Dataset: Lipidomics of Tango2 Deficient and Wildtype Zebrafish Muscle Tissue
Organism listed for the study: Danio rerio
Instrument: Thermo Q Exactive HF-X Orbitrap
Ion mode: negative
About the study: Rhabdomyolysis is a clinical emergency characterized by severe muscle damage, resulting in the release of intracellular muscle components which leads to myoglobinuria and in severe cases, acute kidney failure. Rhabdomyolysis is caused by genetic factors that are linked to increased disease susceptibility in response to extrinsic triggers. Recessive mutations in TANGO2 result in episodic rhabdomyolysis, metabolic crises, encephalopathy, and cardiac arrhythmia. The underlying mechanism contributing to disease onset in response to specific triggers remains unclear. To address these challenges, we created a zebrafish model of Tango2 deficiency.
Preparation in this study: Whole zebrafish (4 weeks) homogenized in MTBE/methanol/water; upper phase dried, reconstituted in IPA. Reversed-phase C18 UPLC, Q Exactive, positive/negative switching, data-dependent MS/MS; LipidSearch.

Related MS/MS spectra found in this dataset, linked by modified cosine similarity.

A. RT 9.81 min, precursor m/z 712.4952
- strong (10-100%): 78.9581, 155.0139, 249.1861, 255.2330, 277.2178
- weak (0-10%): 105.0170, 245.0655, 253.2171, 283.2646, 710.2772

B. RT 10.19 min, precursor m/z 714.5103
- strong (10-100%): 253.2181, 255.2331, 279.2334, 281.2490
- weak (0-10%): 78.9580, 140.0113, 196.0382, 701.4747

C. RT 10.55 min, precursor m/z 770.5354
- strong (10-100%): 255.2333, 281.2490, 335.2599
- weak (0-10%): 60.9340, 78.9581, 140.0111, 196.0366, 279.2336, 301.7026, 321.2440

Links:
C = B +C3H4O (56.0251)
B = A +H2 (2.0151)

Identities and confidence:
B: phosphatidylethanolamine; PE 16:0_18:2; C39H74NO8P; [M-H]-. Double-bond positions are not determined.
C: Composition C42H77NO9P-; not identified further. This ion alone may not settle the call.
A: phosphatidylethanolamine; PE 16:0_18:3; C39H72NO8P; [M-H]-.
